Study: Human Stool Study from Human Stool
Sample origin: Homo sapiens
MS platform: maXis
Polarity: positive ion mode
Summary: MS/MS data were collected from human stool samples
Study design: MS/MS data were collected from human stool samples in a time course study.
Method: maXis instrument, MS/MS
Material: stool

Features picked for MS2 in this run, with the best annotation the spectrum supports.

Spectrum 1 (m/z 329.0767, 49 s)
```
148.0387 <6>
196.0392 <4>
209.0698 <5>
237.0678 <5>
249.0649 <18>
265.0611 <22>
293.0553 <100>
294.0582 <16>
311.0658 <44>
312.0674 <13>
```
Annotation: Likely formula C16H12N2O6 ([M+H]+, ion C16H13N2O6+).
Possible structures for C16H12N2O6 [M+H]+ (probability): Actinocin, Cc1c2oc3c(C)ccc(C(=O)O)c3nc-2c(C(=O)O)c(N)c1=O 11%; none of these 89%
Fragment ions: 311.0658 C16H11N2O5+; 293.0553 C16H9N2O4+; 265.0611 C15H9N2O3+; 249.0649 C15H9N2O2+; 209.0698 C13H9N2O+; 148.0387 C8H6NO2+

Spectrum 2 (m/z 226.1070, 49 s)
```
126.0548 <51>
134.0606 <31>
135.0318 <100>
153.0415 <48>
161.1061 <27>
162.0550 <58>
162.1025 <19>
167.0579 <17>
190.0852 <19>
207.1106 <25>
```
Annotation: Likely formula C11H15NO4 ([M+H]+, ion C11H16NO4+).
Fragment ions: 190.0852 C11H12NO2+; 167.0579 C8H9NO3+•; 162.0550 C9H8NO2+; 153.0415 C7H7NO3+•; 135.0318 C7H5NO2+•; 134.0606 C8H8NO+; 126.0548 C6H8NO2+

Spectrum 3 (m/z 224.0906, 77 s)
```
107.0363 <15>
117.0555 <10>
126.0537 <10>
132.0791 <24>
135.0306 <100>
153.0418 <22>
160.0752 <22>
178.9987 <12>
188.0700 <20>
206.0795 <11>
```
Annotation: Likely formula C11H13NO4 ([M+H]+, ion C11H14NO4+).
Fragment ions: 206.0795 C11H12NO3+; 188.0700 C11H10NO2+; 160.0752 C10H10NO+; 153.0418 C7H7NO3+•; 135.0306 C7H5NO2+•; 126.0537 C6H8NO2+; 117.0555 C5H9O3+; 107.0363 C6H5NO+•

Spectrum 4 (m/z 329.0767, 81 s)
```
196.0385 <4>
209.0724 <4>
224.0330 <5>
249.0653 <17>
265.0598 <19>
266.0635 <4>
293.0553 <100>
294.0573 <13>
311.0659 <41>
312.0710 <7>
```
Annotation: Likely formula C16H12N2O6 ([M+H]+, ion C16H13N2O6+).
Possible structures for C16H12N2O6 [M+H]+ (probability): Actinocin, Cc1c2oc3c(C)ccc(C(=O)O)c3nc-2c(C(=O)O)c(N)c1=O 11%; none of these 89%
Fragment ions: 311.0659 C16H11N2O5+; 293.0553 C16H9N2O4+; 265.0598 C15H9N2O3+; 249.0653 C15H9N2O2+

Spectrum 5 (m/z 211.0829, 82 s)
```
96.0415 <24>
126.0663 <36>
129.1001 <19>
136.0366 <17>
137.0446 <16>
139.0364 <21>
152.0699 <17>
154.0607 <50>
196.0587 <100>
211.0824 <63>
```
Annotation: Likely formula C8H10N4O3 ([M+H]+, ion C8H11N4O3+).
Possible structures for C8H10N4O3 [M+H]+ (probability): 1,3,7-trimethyluric acid, Cn1c(=O)c2c(nc(O)n2C)n(C)c1=O 48%; 1,7,9-trimethyl-3H-purine-2,6,8-trione, Cn1c(=O)[nH]c2c(c1=O)n(C)c(=O)n2C 12%; 2-methoxy-1,7-dimethyl-9H-purine-6,8-dione, COc1nc2nc(O)n(C)c2c(=O)n1C (in silico) 3%; none of these 37%
Fragment ions: 211.0824 C8H11N4O3+ (precursor); 196.0587 C7H8N4O3+•; 154.0607 C6H8N3O2+; 139.0364 C5H5N3O2+•; 137.0446 C5H5N4O+; 126.0663 C5H8N3O+

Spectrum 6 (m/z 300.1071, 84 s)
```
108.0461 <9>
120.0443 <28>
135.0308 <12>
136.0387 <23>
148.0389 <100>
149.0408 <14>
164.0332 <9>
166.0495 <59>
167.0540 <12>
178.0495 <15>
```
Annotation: Ion formula C13H18NO7+; adduct and structure open.
Fragment ions: 178.0495 C9H8NO3+; 166.0495 C8H8NO3+; 164.0332 C8H6NO3+; 148.0389 C8H6NO2+; 136.0387 C7H6NO2+; 135.0308 C7H5NO2+•; 120.0443 C7H6NO+

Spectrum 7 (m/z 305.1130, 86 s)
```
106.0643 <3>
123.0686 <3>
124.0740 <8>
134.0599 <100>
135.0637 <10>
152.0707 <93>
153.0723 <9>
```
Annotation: Likely formula C15H16N2O5 ([M+H]+, ion C15H17N2O5+). Likely class: Pyridines and derivatives.
Fragment ions: 152.0707 C8H10NO2+; 134.0599 C8H8NO+

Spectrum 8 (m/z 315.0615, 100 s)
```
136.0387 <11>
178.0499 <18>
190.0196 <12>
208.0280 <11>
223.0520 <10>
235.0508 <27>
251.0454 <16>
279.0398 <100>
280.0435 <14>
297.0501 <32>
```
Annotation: Likely formula C15H10N2O6 ([M+H]+, ion C15H11N2O6+).
Fragment ions: 297.0501 C15H9N2O5+; 178.0499 C9H8NO3+; 136.0387 C7H6NO2+

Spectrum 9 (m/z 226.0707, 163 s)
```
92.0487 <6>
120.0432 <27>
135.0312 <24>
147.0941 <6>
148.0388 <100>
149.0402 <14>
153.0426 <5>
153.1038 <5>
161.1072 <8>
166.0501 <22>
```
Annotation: Likely formula C10H11NO5 ([M+H]+, ion C10H12NO5+).
Possible structures for C10H11NO5 [M+H]+ (probability): O=C(O)CCNc1cc(C(=O)O)ccc1O (in silico) 17%; none of these 83%
Fragment ions: 166.0501 C8H8NO3+; 148.0388 C8H6NO2+; 135.0312 C7H5NO2+•; 120.0432 C7H6NO+; 92.0487 C6H6N+

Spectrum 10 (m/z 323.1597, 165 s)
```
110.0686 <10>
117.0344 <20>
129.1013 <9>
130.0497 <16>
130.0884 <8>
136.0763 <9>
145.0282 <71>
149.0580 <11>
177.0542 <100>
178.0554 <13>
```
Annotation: Likely formula C16H22N2O5 ([M+H]+, ion C16H23N2O5+).
Possible structures for C16H22N2O5 [M+H]+ (probability): COc1cc(C=CC(=O)NC(CCCCN)C(=O)O)ccc1O (in silico) 8%; COc1cc(C=CC(=O)O)ccc1OC(=O)C(N)CCCCN (in silico) 4%; none of these 88%
Fragment ions: 177.0542 C10H9O3+; 145.0282 C9H5O2+; 136.0763 C8H10NO+; 130.0497 C5H8NO3+; 129.1013 C6H13N2O+; 117.0344 C8H5O+

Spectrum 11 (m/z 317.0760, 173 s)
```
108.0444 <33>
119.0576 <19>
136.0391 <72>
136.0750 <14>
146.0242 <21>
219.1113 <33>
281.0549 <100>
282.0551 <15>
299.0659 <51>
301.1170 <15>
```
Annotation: Likely formula C15H12N2O6 ([M+H]+, ion C15H13N2O6+).
Fragment ions: 299.0659 C15H11N2O5+; 281.0549 C15H9N2O4+; 136.0391 C7H6NO2+; 108.0444 C6H6NO+

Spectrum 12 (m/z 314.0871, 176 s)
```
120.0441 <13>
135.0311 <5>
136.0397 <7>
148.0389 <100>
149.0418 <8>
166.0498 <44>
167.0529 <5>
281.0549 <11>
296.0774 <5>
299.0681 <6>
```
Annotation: Likely formula C13H15NO8 ([M+H]+, ion C13H16NO8+).
Fragment ions: 296.0774 C13H14NO7+; 166.0498 C8H8NO3+; 148.0389 C8H6NO2+; 136.0397 C7H6NO2+; 120.0441 C7H6NO+

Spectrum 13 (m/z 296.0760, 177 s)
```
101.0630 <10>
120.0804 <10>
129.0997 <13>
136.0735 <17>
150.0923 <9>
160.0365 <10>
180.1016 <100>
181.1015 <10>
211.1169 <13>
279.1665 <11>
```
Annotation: Ion formula C13H14NO7+; adduct and structure open. This ion alone may not settle the call.
Fragment ions: 180.1016 C10H14NO2+; 150.0923 C9H12NO+; 120.0804 C8H10N+

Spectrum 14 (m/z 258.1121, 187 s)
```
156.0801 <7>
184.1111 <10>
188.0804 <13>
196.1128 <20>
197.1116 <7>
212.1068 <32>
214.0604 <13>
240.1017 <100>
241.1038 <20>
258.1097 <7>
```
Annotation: Likely formula C15H15NO3 ([M+H]+, ion C15H16NO3+).
Fragment ions: 258.1097 C15H16NO3+ (precursor); 240.1017 C15H14NO2+; 212.1068 C14H14NO+; 196.1128 C14H14N+; 184.1111 C13H14N+; 156.0801 C11H10N+

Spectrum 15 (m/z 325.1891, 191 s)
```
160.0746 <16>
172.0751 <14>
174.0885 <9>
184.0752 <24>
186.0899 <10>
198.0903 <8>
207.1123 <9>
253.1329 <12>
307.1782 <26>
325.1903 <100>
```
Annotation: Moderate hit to Quinidine, C=CC1CN2CCC1CC2C(O)c1ccnc2ccc(OC)cc12; C20H24N2O2 as [M+H]+. The formula is firmer than the structure.
Fragment ions: 325.1903 C20H25N2O2+ (precursor); 307.1782 C20H23N2O+; 253.1329 C16H17N2O+; 198.0903 C13H12NO+; 186.0899 C12H12NO+; 184.0752 C12H10NO+; 172.0751 C11H10NO+; 160.0746 C10H10NO+

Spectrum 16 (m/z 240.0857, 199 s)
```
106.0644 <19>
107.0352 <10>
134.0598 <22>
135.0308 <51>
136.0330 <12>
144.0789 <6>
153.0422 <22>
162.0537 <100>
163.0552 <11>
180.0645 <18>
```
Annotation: Likely formula C11H13NO5 ([M+H]+, ion C11H14NO5+). Likely class: Carboxylic acids and derivatives.
Fragment ions: 180.0645 C9H10NO3+; 162.0537 C9H8NO2+; 153.0422 C7H7NO3+•; 135.0308 C7H5NO2+•; 134.0598 C8H8NO+; 106.0644 C7H8N+

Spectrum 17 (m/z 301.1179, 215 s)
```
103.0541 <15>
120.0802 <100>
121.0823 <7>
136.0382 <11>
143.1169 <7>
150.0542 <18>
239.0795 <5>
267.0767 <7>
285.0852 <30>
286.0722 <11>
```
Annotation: Likely formula C16H16N2O4 ([M+H]+, ion C16H17N2O4+).
Possible structures for C16H16N2O4 [M+H]+ (probability): NC(Cc1ccccc1)C(=O)Nc1ccc(O)c(C(=O)O)c1 (in silico) 11%; none of these 89%
Fragment ions: 285.0852 C15H13N2O4+; 267.0767 C15H11N2O3+; 239.0795 C14H11N2O2+; 150.0542 C8H8NO2+; 136.0382 C7H6NO2+; 120.0802 C8H10N+; 103.0541 C8H7+

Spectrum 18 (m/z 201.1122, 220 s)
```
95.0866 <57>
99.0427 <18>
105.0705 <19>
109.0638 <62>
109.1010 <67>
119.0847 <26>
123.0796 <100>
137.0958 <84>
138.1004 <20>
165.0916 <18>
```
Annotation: Likely formula C10H16O4 ([M+H]+, ion C10H17O4+).
Fragment ions: 165.0916 C10H13O2+; 137.0958 C9H13O+; 123.0796 C8H11O+; 119.0847 C9H11+; 109.1010 C8H13+; 109.0638 C7H9O+; 105.0705 C8H9+; 95.0866 C7H11+

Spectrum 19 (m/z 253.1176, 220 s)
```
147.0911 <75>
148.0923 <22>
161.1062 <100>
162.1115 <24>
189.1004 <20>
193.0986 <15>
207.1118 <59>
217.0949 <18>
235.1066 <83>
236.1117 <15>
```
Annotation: Likely formula C12H16N2O4 ([M+H]+, ion C12H17N2O4+). Likely class: Diazines.
Possible structures for C12H16N2O4 [M+H]+ (probability): 3-ethyl-2,5-pyrazinedipropanoic acid, CCc1nc(CCC(=O)O)cnc1CCC(=O)O 43%; Cc1nc(CCC(=O)O)c(C)nc1CCC(=O)O 11%; O=C(O)CCCc1cnc(CCCC(=O)O)cn1 (in silico) 3%; none of these 43%
Fragment ions: 235.1066 C12H15N2O3+; 207.1118 C11H15N2O2+; 161.1062 C10H13N2+; 147.0911 C9H11N2+

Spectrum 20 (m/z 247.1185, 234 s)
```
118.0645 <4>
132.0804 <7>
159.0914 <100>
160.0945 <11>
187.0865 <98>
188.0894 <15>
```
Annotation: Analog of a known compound (Nc1nc(O)c(Cc2c[nH]c3ccccc23)o1); mass difference +17.0265, +H3N. 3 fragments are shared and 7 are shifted. Ion formula C12H15N4O2+. The scaffold is a hypothesis.
Fragment ions: 187.0865 C11H11N2O+; 159.0914 C10H11N2+; 132.0804 C9H10N+; 118.0645 C8H8N+

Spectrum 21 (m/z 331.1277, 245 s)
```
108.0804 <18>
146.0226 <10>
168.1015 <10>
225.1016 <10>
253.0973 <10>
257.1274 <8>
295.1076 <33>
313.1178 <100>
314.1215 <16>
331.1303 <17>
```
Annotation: Likely formula C17H18N2O5 ([M+H]+, ion C17H19N2O5+).
Fragment ions: 331.1303 C17H19N2O5+ (precursor); 313.1178 C17H17N2O4+; 295.1076 C17H15N2O3+; 257.1274 C15H17N2O2+; 253.0973 C15H13N2O2+; 225.1016 C14H13N2O+; 168.1015 C9H14NO2+; 108.0804 C7H10N+

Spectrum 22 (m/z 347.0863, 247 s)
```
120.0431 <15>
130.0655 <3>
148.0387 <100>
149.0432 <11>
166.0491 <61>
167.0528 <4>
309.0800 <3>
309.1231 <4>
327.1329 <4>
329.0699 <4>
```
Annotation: Likely formula C16H14N2O7 ([M+H]+, ion C16H15N2O7+).
Fragment ions: 166.0491 C8H8NO3+; 148.0387 C8H6NO2+; 120.0431 C7H6NO+

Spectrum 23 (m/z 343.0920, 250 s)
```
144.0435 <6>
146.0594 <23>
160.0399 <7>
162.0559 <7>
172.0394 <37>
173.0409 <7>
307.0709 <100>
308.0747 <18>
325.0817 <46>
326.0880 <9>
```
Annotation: Likely formula C17H14N2O6 ([M+H]+, ion C17H15N2O6+).
Fragment ions: 325.0817 C17H13N2O5+; 307.0709 C17H11N2O4+; 172.0394 C10H6NO2+; 162.0559 C9H8NO2+; 160.0399 C9H6NO2+; 146.0594 C9H8NO+; 144.0435 C9H6NO+

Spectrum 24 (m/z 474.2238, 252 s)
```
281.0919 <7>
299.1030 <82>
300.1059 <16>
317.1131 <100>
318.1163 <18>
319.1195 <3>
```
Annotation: Ion formula C24H32N3O7+; adduct and structure open.
Fragment ions: 317.1131 C16H17N2O5+; 299.1030 C16H15N2O4+; 281.0919 C16H13N2O3+

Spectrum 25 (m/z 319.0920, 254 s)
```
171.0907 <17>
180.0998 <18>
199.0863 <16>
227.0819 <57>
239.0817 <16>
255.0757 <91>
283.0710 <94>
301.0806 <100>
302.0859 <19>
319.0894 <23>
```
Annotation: Likely formula C15H14N2O6 ([M+H]+, ion C15H15N2O6+).
Fragment ions: 319.0894 C15H15N2O6+ (precursor); 301.0806 C15H13N2O5+; 283.0710 C15H11N2O4+; 255.0757 C14H11N2O3+; 239.0817 C14H11N2O2+; 227.0819 C13H11N2O2+; 199.0863 C12H11N2O+; 171.0907 C11H11N2+

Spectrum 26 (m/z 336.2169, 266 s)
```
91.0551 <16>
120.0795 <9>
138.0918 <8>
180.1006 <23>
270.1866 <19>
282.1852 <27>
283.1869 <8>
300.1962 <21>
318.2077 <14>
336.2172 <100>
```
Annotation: Best ion formula, uncertain: C19H30NO4+.
Fragment ions: 336.2172 C19H30NO4+ (precursor); 318.2077 C19H28NO3+; 300.1962 C19H26NO2+; 282.1852 C19H24NO+; 270.1866 C18H24NO+; 180.1006 C10H14NO2+; 138.0918 C8H12NO+; 120.0795 C8H10N+; 91.0551 C7H7+

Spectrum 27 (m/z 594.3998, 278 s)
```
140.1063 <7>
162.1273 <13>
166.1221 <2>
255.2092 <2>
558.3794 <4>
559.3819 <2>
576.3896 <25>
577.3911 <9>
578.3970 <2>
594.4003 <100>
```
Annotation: Likely formula C33H55NO8 ([M+H]+, ion C33H56NO8+).
Fragment ions: 594.4003 C33H56NO8+ (precursor); 576.3896 C33H54NO7+; 558.3794 C33H52NO6+; 255.2092 C19H27+; 166.1221 C10H16NO+; 162.1273 C11H16N+; 140.1063 C8H14NO+

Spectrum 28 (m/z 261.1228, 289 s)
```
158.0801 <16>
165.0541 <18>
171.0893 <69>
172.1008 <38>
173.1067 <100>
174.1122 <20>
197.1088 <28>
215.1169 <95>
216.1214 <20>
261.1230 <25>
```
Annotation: Likely formula C14H16N2O3 ([M+H]+, ion C14H17N2O3+).
Possible structures for C14H16N2O3 [M+H]+ (probability): Cc1cc2nc(C3CCC(C(=O)O)O3)[nH]c2cc1C 12%; Cc1cc(C)c2nc(C3CCC(C(=O)O)O3)[nH]c2c1 4%; none of these 84%
Fragment ions: 261.1230 C14H17N2O3+ (precursor); 215.1169 C13H15N2O+; 173.1067 C11H13N2+; 165.0541 C9H9O3+; 158.0801 C7H12NO3+

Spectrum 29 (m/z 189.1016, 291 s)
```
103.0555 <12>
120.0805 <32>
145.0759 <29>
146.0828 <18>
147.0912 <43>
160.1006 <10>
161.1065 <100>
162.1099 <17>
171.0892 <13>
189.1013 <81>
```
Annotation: Likely formula C11H12N2O ([M+H]+, ion C11H13N2O+).
Fragment ions: 189.1013 C11H13N2O+ (precursor); 161.1065 C10H13N2+; 147.0912 C9H11N2+; 146.0828 C9H10N2+•; 145.0759 C9H9N2+; 120.0805 C8H10N+

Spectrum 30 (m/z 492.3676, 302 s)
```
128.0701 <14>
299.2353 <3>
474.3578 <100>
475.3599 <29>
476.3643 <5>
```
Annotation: Likely formula C29H49NO5 ([M+H]+, ion C29H50NO5+).
Fragment ions: 474.3578 C29H48NO4+; 128.0701 C6H10NO2+

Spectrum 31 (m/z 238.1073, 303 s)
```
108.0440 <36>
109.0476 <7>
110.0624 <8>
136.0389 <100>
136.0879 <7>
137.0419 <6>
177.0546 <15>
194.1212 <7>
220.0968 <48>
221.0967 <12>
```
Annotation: Likely formula C12H15NO4 ([M+H]+, ion C12H16NO4+).
Fragment ions: 220.0968 C12H14NO3+; 177.0546 C10H9O3+; 136.0389 C7H6NO2+; 108.0440 C6H6NO+

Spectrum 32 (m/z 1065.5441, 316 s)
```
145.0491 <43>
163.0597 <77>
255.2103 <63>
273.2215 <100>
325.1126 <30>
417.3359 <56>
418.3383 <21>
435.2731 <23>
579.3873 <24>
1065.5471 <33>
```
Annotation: Ion formula C51H85O23+; adduct and structure open. Likely class: Steroids and steroid derivatives.
Fragment ions: 1065.5471 C51H85O23+ (precursor); 435.2731 C25H39O6+; 417.3359 C27H45O3+; 325.1126 C12H21O10+; 273.2215 C19H29O+; 255.2103 C19H27+; 163.0597 C6H11O5+; 145.0491 C6H9O4+

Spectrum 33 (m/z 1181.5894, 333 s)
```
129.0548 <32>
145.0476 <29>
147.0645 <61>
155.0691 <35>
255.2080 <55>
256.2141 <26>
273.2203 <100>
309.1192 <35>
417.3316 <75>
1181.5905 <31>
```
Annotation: Ion formula C56H93O26+; adduct and structure open.
Fragment ions: 1181.5905 C56H93O26+ (precursor); 309.1192 C12H21O9+; 273.2203 C19H29O+; 155.0691 C8H11O3+; 147.0645 C6H11O4+; 129.0548 C6H9O3+

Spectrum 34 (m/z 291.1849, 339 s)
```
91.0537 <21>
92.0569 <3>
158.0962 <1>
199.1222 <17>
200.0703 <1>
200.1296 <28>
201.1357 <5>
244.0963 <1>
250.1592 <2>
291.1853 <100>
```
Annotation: Ion formula C20H23N2+; adduct and structure open.
Possible structures for C20H23N2 [M]+ (probability): 1,3-dibenzyl-2,4,5-trimethyl-1H-imidazol-3-ium, Cc1c(C)[n+](Cc2ccccc2)c(C)n1Cc1ccccc1 30%; none of these 70%
Fragment ions: 291.1853 C20H23N2+ (precursor); 250.1592 C18H20N+; 200.1296 C13H16N2+•; 199.1222 C13H15N2+; 91.0537 C7H7+

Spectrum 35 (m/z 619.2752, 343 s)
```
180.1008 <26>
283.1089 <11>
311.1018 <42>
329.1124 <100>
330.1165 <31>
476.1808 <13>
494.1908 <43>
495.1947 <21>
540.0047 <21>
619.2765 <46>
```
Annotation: Likely formula C33H38N4O8 ([M+H]+, ion C33H39N4O8+).
Fragment ions: 619.2765 C33H39N4O8+ (precursor); 495.1947 C30H27N2O5+; 494.1908 C26H28N3O7+; 476.1808 C26H26N3O6+; 329.1124 C17H17N2O5+; 311.1018 C17H15N2O4+; 283.1089 C16H15N2O3+; 180.1008 C10H14NO2+

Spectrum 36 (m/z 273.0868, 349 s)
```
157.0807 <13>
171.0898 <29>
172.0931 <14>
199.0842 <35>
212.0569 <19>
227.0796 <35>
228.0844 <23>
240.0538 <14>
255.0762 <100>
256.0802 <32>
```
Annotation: Likely formula C14H12N2O4 ([M+H]+, ion C14H13N2O4+).
Fragment ions: 255.0762 C14H11N2O3+; 240.0538 C13H8N2O3+•; 227.0796 C13H11N2O2+; 212.0569 C12H8N2O2+•

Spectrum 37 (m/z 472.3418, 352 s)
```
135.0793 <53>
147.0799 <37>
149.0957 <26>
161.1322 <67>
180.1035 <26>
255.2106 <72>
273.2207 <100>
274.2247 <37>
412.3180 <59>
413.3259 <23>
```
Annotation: Ion formula C29H46NO4+; adduct and structure open.
Fragment ions: 413.3259 C27H43NO2+•; 412.3180 C27H42NO2+; 273.2207 C19H29O+; 255.2106 C19H27+; 161.1322 C12H17+; 149.0957 C10H13O+; 147.0799 C10H11O+; 135.0793 C9H11O+

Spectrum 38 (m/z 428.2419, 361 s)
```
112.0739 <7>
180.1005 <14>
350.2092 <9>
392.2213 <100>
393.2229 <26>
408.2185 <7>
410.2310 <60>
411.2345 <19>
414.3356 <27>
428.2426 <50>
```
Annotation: Ion formula C25H34NO5+; adduct and structure open.
Possible structures for C25H33NO5 [M+H]+ (probability): Cytochalasin Z11, C=C1C(C)C2C(Cc3ccccc3)NC(=O)C2(O)C(C=CCC(C)C(=O)C(C)O)C1O 18%; Cytochalasin Z15E, CC(=O)C(O)C(C)CC=CC1C2OC2(C)C(C)C2C(Cc3ccccc3)NC(=O)C12O 3%; none of these 79%
Fragment ions: 428.2426 C25H34NO5+ (precursor); 410.2310 C25H32NO4+; 392.2213 C25H30NO3+; 350.2092 C23H28NO2+; 180.1005 C10H14NO2+
